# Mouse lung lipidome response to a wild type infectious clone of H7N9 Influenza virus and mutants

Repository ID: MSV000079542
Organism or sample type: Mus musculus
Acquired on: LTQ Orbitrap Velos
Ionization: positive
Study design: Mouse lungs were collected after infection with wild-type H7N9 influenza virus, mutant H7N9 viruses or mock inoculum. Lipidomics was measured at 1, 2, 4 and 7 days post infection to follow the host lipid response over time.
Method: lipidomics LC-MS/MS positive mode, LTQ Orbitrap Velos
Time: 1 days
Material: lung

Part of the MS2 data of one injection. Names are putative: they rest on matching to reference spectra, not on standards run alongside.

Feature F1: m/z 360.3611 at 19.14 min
pic 119.0851 / 100 C9H11+;
pic 360.3610 / 35 C25H46N+ (precursor);
pic 240.2676 / 24 C16H34N+;
pic 242.2832 / 4;
pic 91.0540 / 3
Identity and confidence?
C25H46N+; most likely C25H46N as [M]+. No structure assigned. Class: Benzene and substituted derivatives.
Ranked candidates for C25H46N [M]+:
- 51% (4-ethylphenyl)methyl-dimethyl-tetradecylazanium, CCCCCCCCCCCCCC[N+](C)(C)Cc1ccc(CC)cc1
- 49% other

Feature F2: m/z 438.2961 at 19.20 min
pic 266.2831 / 100 C18H36N+;
pic 284.2936 / 43 C18H38NO+;
pic 420.2855 / 19 C21H43NO5P+ loss of H2O;
pic 438.2957 / 18 C21H45NO6P+ (precursor);
pic 364.2594 / 12 C18H39NO4P+ loss of C3H6O2;
pic 155.0097 / 4 C3H8O5P+
Which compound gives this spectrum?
C21H44NO6P, seen as [M+H]+: LPE O-16:1. The chain is known only by its carbons and double bonds. Belongs to ether lysophosphatidylethanolamine.

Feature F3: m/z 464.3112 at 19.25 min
pic 292.2989 / 100 C20H38N+;
pic 310.3094 / 42 C20H40NO+;
pic 446.3012 / 15 C23H45NO5P+ loss of H2O;
pic 390.2754 / 12 C20H41NO4P+ loss of C3H6O2;
pic 464.3110 / 12 C23H47NO6P+ (precursor);
pic 155.0098 / 3;
pic 95.0853 / 2
Which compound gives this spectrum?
Lipid LPE O-18:2 (C23H46NO6P, [M+H]+); chains and positions are not fixed.

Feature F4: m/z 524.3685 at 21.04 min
pic 184.0724 / 100 C5H15NO4P+;
pic 104.1066 / 58 C5H14NO+;
pic 524.3688 / 22 C26H55NO7P+ (precursor);
pic 506.3582 / 11 C26H53NO6P+ loss of H2O;
pic 341.3033 / 3;
pic 258.1088 / 3
What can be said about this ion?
lysophosphatidylcholine; LPC 18:0; C26H54NO7P; [M+H]+.

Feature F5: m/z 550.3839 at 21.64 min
pic 184.0723 / 100 C5H15NO4P+;
pic 104.1066 / 49 C5H14NO+;
pic 550.3836 / 17 C28H57NO7P+ (precursor);
pic 532.3732 / 10 C28H55NO6P+ loss of H2O;
pic 367.3184 / 3;
pic 258.1088 / 2
Annotation?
LPC 20:1, C28H56NO7P, [M+H]+; lysophosphatidylcholine by its class-specific fragments.

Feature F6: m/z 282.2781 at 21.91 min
pic 282.2782 / 100 C18H36NO+ (precursor);
pic 247.2410 / 36 C18H31+ loss of H2O + NH3;
pic 265.2516 / 31 C18H33O+ loss of NH3;
pic 97.1009 / 16 C7H13+;
pic 135.1163 / 13 C10H15+;
pic 114.0910 / 12 C6H12NO+;
pic 149.1319 / 12 C11H17+;
pic 111.1165 / 12 C8H15+;
pic 95.0853 / 11 C7H11+;
pic 128.1066 / 10 C7H14NO+;
pic 121.1008 / 10 C9H13+;
pic 109.1009 / 10 C8H13+;
pic 163.1475 / 8;
pic 142.1221 / 7 C8H16NO+;
pic 100.0754 / 7 C5H10NO+;
pic 125.0957 / 6 C8H13O+;
pic 111.0802 / 6 C7H11O+;
pic 123.1164 / 5 C9H15+
Annotation?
Lipid FA 18:1 amide (C18H35NO, [M+H]+), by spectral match. Double-bond position and branching are not determined. Class: fatty acid amide.

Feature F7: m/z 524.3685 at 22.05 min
pic 184.0724 / 100 C5H15NO4P+;
pic 104.1067 / 56 C5H14NO+;
pic 524.3690 / 21 C26H55NO7P+ (precursor);
pic 506.3584 / 11 C26H53NO6P+ loss of H2O;
pic 341.3036 / 3;
pic 258.1090 / 3
Identity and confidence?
Fragments are those of a lysophosphatidylcholine. Mass fits LPC 18:0, C26H54NO7P, as [M+H]+. Branching and the place of the chain on the backbone are not determined.

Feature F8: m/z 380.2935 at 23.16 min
pic 380.2933 / 100 C26H38NO+ (precursor);
pic 268.1683 / 17 C18H22NO+;
pic 324.2307 / 12 C22H30NO+ loss of C4H8;
pic 321.2086 / 3;
pic 212.1058 / 3 C14H14NO+;
pic 339.2183 / 1
What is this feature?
C26H38NO+; most likely C26H37NO as [M+H]+. No structure assigned.
Ranked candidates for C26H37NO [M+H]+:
- 22% 2-phenyl-N-(2,4,6-tritert-butylphenyl)acetamide, CC(C)(C)c1cc(C(C)(C)C)c(NC(=O)Cc2ccccc2)c(C(C)(C)C)c1
- 4% Cc1ccc(C(=O)Nc2c(C(C)(C)C)cc(C(C)(C)C)cc2C(C)(C)C)cc1 (in silico)
- 74% other

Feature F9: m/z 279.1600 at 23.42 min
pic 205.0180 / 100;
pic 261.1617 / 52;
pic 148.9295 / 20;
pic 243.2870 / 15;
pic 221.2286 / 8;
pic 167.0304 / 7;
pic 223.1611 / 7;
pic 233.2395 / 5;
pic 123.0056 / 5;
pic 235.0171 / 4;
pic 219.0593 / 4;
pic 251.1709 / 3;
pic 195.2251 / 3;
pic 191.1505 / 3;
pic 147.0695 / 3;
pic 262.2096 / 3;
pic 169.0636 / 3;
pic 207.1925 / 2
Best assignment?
Not annotated.

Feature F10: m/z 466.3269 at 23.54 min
pic 294.3143 / 100 C20H40N+;
pic 312.3250 / 38 C20H42NO+;
pic 448.3170 / 13 C23H47NO5P+ loss of H2O;
pic 466.3273 / 11 C23H49NO6P+ (precursor);
pic 392.2908 / 10 C20H43NO4P+ loss of C3H6O2;
pic 155.0097 / 4
What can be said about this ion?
C23H49NO6P+; most likely C23H48NO6P as [M+H]+. No structure assigned. Class: Glycerophospholipids.

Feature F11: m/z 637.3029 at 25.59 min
pic 581.2397 / 100 C25H41O15+ loss of C4H8;
pic 525.1776 / 44 C21H33O15+;
pic 393.0845 / 17 C11H21O15+;
pic 637.3011 / 10 C29H49O15+ (precursor);
pic 184.0724 / 8;
pic 337.0229 / 6 C7H13O15+;
pic 469.1151 / 4 C17H25O15+
Identity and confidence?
Formula only (level 4): C29H48O15, [M+H]+.

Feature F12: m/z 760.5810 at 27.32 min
pic 184.0157 / 100 C7H7NO3P+;
pic 575.6235 / 18;
pic 505.1660 / 10;
pic 476.8577 / 7;
pic 742.6198 / 6;
pic 701.2999 / 6;
pic 619.6135 / 5;
pic 281.0248 / 5;
pic 431.1818 / 5;
pic 640.2360 / 5;
pic 504.3428 / 4 C26H51NO6P+;
pic 702.2590 / 4;
pic 503.1291 / 3;
pic 283.0862 / 3;
pic 743.6000 / 3;
pic 642.2650 / 3;
pic 282.0669 / 2;
pic 341.0805 / 2
Identity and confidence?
Composition C42H83NO8P+; not identified further. Class: Glycerophospholipids.

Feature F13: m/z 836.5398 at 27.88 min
pic 184.0725 / 100 C5H15NO4P+;
pic 651.5317 / 60;
pic 207.9971 / 40;
pic 748.4890 / 14 C42H71NO8P+ loss of C4H8O2;
pic 653.4738 / 13;
pic 341.3041 / 11 C21H41O3+;
pic 120.9658 / 9;
pic 749.4943 / 9;
pic 95.0854 / 7 C7H11+;
pic 91.0540 / 6 C7H7+;
pic 629.5486 / 6 C41H73O4+;
pic 119.0849 / 6 C9H11+;
pic 652.5950 / 5;
pic 109.1006 / 5 C8H13+;
pic 105.0696 / 5 C8H9+;
pic 131.0850 / 5 C10H11+;
pic 93.0698 / 5 C7H9+;
pic 159.1158 / 4
What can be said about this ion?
Lipid PS 40:6 (C46H78NO10P, [M+H]+); chains and positions are not fixed.

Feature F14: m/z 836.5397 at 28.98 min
pic 184.0722 / 100 C5H15NO4P+;
pic 651.5305 / 87;
pic 207.9967 / 53;
pic 341.3026 / 23 C21H41O3+;
pic 95.0853 / 18 C7H11+;
pic 748.4892 / 15 C42H71NO8P+ loss of C4H8O2;
pic 131.0849 / 13 C10H11+;
pic 653.4678 / 12 C41H66O4P+;
pic 120.9653 / 11;
pic 91.0537 / 11 C7H7+;
pic 629.5475 / 10 C41H73O4+;
pic 109.1004 / 10 C8H13+;
pic 749.4852 / 9;
pic 117.0692 / 9 C9H9+;
pic 695.5225 / 8 C44H71O6+;
pic 133.1003 / 8 C10H13+;
pic 105.0694 / 8 C8H9+;
pic 652.5908 / 8
Identity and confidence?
Composition C46H79NO10P+; not identified further.

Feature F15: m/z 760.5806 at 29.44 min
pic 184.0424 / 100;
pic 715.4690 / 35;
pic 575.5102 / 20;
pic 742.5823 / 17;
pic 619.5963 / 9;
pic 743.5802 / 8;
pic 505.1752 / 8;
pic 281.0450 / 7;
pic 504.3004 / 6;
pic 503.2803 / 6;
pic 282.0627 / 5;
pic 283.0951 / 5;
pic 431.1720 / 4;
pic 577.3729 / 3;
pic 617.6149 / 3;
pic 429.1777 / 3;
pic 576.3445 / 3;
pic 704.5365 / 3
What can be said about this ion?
Composition C42H83NO8P+; not identified further. Class: Glycerophospholipids.

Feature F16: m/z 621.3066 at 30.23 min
pic 621.3079 / 100 C33H51O7P2+ (precursor);
pic 509.1828 / 40 C25H35O7P2+;
pic 433.1521 / 29 C19H31O7P2+;
pic 279.1134 / 23 C15H20O3P+;
pic 453.1208 / 20 C21H27O7P2+;
pic 271.2046 / 20 C19H27O+;
pic 223.0507 / 19 C11H12O3P+;
pic 335.1755 / 12 C19H28O3P+;
pic 215.1420 / 11 C15H19O+;
pic 565.2457 / 4 C29H43O7P2+ loss of C4H8;
pic 377.0898 / 4 C15H23O7P2+;
pic 243.1731 / 4 C17H23O+;
pic 159.0798 / 4 C11H11O+;
pic 213.1627 / 4 C16H21+;
pic 147.1162 / 4 C11H15+;
pic 193.0403 / 3;
pic 397.0590 / 3 C17H19O7P2+;
pic 244.9964 / 3 C5H11O7P2+
What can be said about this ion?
C33H51O7P2+; most likely C33H50O7P2 as [M+H]+. No structure assigned.
Ranked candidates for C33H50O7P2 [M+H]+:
- 30% CC(C)(C)c1ccc(OP2OCC3(CO2)COP(=O)(Oc2ccc(C(C)(C)C)cc2C(C)(C)C)OC3)c(C(C)(C)C)c1
- 4% CC(C)(C)c1ccc(OP2(=O)OCC3(CO2)COP(=O)(c2ccc(C(C)(C)C)cc2C(C)(C)C)OC3)c(C(C)(C)C)c1 (in silico)
- 66% other

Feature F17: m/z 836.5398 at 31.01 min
pic 651.5311 / 100;
pic 184.0724 / 70 C5H15NO4P+;
pic 207.9970 / 60;
pic 341.3039 / 23 C21H41O3+;
pic 748.4909 / 15 C42H71NO8P+ loss of C4H8O2;
pic 629.5461 / 12 C41H73O4+;
pic 95.0853 / 12 C7H11+;
pic 91.0539 / 12 C7H7+;
pic 749.4944 / 11;
pic 120.9657 / 10;
pic 131.0849 / 10 C10H11+;
pic 652.5937 / 8;
pic 93.0695 / 8 C7H9+;
pic 119.0847 / 8 C9H11+;
pic 109.1004 / 7 C8H13+;
pic 117.0692 / 7 C9H9+;
pic 121.1006 / 6 C9H13+;
pic 105.0697 / 6 C8H9+
What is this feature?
Lipid PS 40:6 (C46H78NO10P, [M+H]+); chains and positions are not fixed.

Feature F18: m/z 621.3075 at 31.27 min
pic 621.3088 / 100 C33H51O7P2+ (precursor);
pic 509.1835 / 36 C25H35O7P2+;
pic 433.1525 / 28 C19H31O7P2+;
pic 279.1137 / 21 C15H20O3P+;
pic 271.2048 / 21 C19H27O+;
pic 453.1211 / 18 C21H27O7P2+;
pic 223.0510 / 15 C11H12O3P+;
pic 335.1759 / 12 C19H28O3P+;
pic 215.1422 / 11 C15H19O+;
pic 159.0798 / 4 C11H11O+;
pic 213.1628 / 4 C16H21+;
pic 377.0901 / 4 C15H23O7P2+;
pic 147.1164 / 4 C11H15+;
pic 565.2531 / 3;
pic 243.1732 / 3 C17H23O+;
pic 193.0404 / 3;
pic 397.0592 / 3 C17H19O7P2+;
pic 244.9966 / 2 C5H11O7P2+
Best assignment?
C33H51O7P2+; most likely C33H50O7P2 as [M+H]+. No structure assigned.
Ranked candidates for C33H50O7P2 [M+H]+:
- 30% CC(C)(C)c1ccc(OP2OCC3(CO2)COP(=O)(Oc2ccc(C(C)(C)C)cc2C(C)(C)C)OC3)c(C(C)(C)C)c1
- 4% CC(C)(C)c1ccc(OP2(=O)OCC3(CO2)COP(=O)(c2ccc(C(C)(C)C)cc2C(C)(C)C)OC3)c(C(C)(C)C)c1 (in silico)
- 66% other

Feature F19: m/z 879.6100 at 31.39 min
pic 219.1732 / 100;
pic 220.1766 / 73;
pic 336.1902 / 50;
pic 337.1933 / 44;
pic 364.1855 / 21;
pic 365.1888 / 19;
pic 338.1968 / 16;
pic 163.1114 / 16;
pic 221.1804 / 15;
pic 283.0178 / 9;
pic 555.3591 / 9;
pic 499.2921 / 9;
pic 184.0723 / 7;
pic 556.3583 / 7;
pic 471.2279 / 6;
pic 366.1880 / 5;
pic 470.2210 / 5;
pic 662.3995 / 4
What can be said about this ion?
Not annotated.

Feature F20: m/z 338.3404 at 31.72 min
pic 338.3403 / 100 C22H44NO+ (precursor);
pic 303.3034 / 55 C22H39+ loss of H2O + NH3;
pic 321.3140 / 46 C22H41O+ loss of NH3;
pic 97.1009 / 40 C7H13+;
pic 135.1163 / 29 C10H15+;
pic 114.0910 / 27 C6H12NO+;
pic 149.1319 / 27 C11H17+;
pic 111.1165 / 26 C8H15+;
pic 95.0853 / 24 C7H11+;
pic 109.1009 / 23 C8H13+;
pic 121.1008 / 22 C9H13+;
pic 128.1065 / 21 C7H14NO+;
pic 163.1474 / 17 C12H19+;
pic 100.0754 / 16 C5H10NO+;
pic 123.1164 / 16 C9H15+;
pic 142.1221 / 14 C8H16NO+;
pic 125.0956 / 14 C8H13O+;
pic 111.0802 / 13 C7H11O+
Which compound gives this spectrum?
C22H44NO+; most likely C22H43NO as [M+H]+. No structure assigned. Class: Fatty Acyls.

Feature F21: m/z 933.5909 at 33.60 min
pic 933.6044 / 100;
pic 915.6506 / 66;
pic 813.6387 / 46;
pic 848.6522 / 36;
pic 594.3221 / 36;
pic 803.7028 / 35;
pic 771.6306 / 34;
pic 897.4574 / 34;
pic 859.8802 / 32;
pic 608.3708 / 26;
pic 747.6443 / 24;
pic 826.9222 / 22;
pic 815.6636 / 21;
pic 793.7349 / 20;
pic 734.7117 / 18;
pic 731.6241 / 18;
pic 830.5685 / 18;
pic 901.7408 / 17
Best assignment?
Unknown.

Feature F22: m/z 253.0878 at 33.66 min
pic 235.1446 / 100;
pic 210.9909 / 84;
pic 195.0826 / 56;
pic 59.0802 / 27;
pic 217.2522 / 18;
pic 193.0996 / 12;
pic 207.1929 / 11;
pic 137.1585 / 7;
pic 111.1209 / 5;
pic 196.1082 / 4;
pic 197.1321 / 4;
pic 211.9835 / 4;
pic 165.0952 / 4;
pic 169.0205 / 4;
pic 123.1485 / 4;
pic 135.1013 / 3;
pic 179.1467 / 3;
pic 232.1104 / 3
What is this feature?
No annotation.

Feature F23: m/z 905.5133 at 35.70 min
pic 283.0178 / 100 C6H13NaO9P+;
pic 645.4816 / 21;
pic 623.5000 / 16;
pic 265.0065 / 5 C6H11NaO8P+;
pic 663.4904 / 3;
pic 203.0510 / 3;
pic 415.2209 / 2
Identity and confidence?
Lipid PI 38:6 (C47H79O13P, [M+Na]+); chains and positions are not fixed.

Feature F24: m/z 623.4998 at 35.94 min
pic 95.0852 / 100 C7H11+;
pic 623.4995 / 70 C41H67O4+ (precursor);
pic 91.0539 / 69 C7H7+;
pic 131.0849 / 68 C10H11+;
pic 109.1008 / 61 C8H13+;
pic 119.0850 / 56 C9H11+;
pic 93.0695 / 54 C7H9+;
pic 105.0695 / 53 C8H9+;
pic 117.0694 / 51 C9H9+;
pic 145.1006 / 35 C11H13+;
pic 107.0851 / 32 C8H11+;
pic 133.1004 / 31 C10H13+;
pic 129.0692 / 30 C10H9+;
pic 159.1160 / 29 C12H15+;
pic 97.1009 / 26 C7H13+;
pic 123.1161 / 25 C9H15+;
pic 121.1006 / 23 C9H13+;
pic 143.0847 / 23 C11H11+
Which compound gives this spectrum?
C41H67O4+; most likely C41H68O5 as [M+H-H2O]+. No structure assigned.

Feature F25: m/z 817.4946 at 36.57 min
pic 195.0017 / 100 C3H9NaO6P+;
pic 645.4812 / 30;
pic 184.0723 / 20 C9H12O4+•;
pic 623.4997 / 13;
pic 176.9914 / 4 C3H7NaO5P+;
pic 663.4921 / 2;
pic 817.4896 / 2 C44H75NaO10P+ (precursor);
pic 185.0761 / 2
Which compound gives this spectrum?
Tentative composition C44H75NaO10P+.

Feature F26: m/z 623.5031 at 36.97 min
pic 623.5011 / 100 C41H67O4+ (precursor);
pic 95.0853 / 83 C7H11+;
pic 131.0851 / 59 C10H11+;
pic 91.0540 / 59 C7H7+;
pic 109.1009 / 53 C8H13+;
pic 93.0697 / 47 C7H9+;
pic 119.0852 / 46 C9H11+;
pic 105.0696 / 45 C8H9+;
pic 117.0695 / 44 C9H9+;
pic 145.1007 / 34 C11H13+;
pic 133.1006 / 30 C10H13+;
pic 107.0852 / 26 C8H11+;
pic 313.2726 / 23 C19H37O3+;
pic 123.1164 / 22 C9H15+;
pic 143.0851 / 21 C11H11+;
pic 159.1163 / 20 C12H15+;
pic 129.0695 / 19 C10H9+;
pic 121.1008 / 19 C9H13+
Which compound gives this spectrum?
C41H67O4+; most likely C41H68O5 as [M+H-H2O]+. No structure assigned.

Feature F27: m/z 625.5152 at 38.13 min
pic 339.2877 / 100 C21H39O3+;
pic 625.5142 / 85 C41H69O4+ (precursor);
pic 95.0852 / 77 C7H11+;
pic 119.0849 / 47 C9H11+;
pic 91.0539 / 45 C7H7+;
pic 109.1008 / 44 C8H13+;
pic 105.0695 / 38 C8H9+;
pic 121.1006 / 37 C9H13+;
pic 93.0696 / 37 C7H9+;
pic 131.0849 / 35 C10H11+;
pic 133.1005 / 35 C10H13+;
pic 117.0694 / 29 C9H9+;
pic 135.1161 / 28 C10H15+;
pic 107.0851 / 27 C8H11+;
pic 203.1783 / 24 C15H23+;
pic 97.1008 / 23 C7H13+;
pic 145.1004 / 20 C11H13+;
pic 123.1162 / 20 C9H15+
Best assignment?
C41H69O4+; most likely C41H70O5 as [M+H-H2O]+. No structure assigned. Class: Glycerolipids.

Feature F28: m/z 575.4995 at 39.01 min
pic 575.5007 / 100 C37H67O4+ (precursor);
pic 95.0853 / 74 C7H11+;
pic 109.1008 / 48 C8H13+;
pic 123.1163 / 29 C9H15+;
pic 263.2357 / 17 C18H31O+;
pic 97.1009 / 16 C7H13+;
pic 137.1319 / 15 C10H17+;
pic 121.1007 / 15 C9H13+;
pic 239.2359 / 14 C16H31O+;
pic 93.0696 / 13 C7H9+;
pic 107.0852 / 10 C8H11+;
pic 135.1162 / 10 C10H15+;
pic 147.1162 / 9 C11H15+;
pic 133.1006 / 9 C10H13+;
pic 175.1472 / 8 C13H19+;
pic 161.1315 / 7 C12H17+;
pic 119.0851 / 6 C9H11+;
pic 149.1320 / 6 C11H17+
Best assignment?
Composition C37H67O4+; not identified further. Class: Glycerolipids.

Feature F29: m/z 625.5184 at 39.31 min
pic 625.5158 / 100 C41H69O4+ (precursor);
pic 339.2878 / 83 C21H39O3+;
pic 95.0852 / 79 C7H11+;
pic 109.1008 / 52 C8H13+;
pic 91.0540 / 49 C7H7+;
pic 119.0850 / 48 C9H11+;
pic 131.0851 / 47 C10H11+;
pic 93.0696 / 39 C7H9+;
pic 105.0695 / 38 C8H9+;
pic 133.1006 / 37 C10H13+;
pic 121.1007 / 36 C9H13+;
pic 117.0695 / 30 C9H9+;
pic 145.1006 / 29 C11H13+;
pic 107.0853 / 29 C8H11+;
pic 135.1161 / 25 C10H15+;
pic 123.1163 / 24 C9H15+;
pic 97.1009 / 21 C7H13+;
pic 203.1783 / 18 C15H23+
What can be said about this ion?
C41H69O4+; most likely C41H70O5 as [M+H-H2O]+. No structure assigned. Class: Glycerolipids.
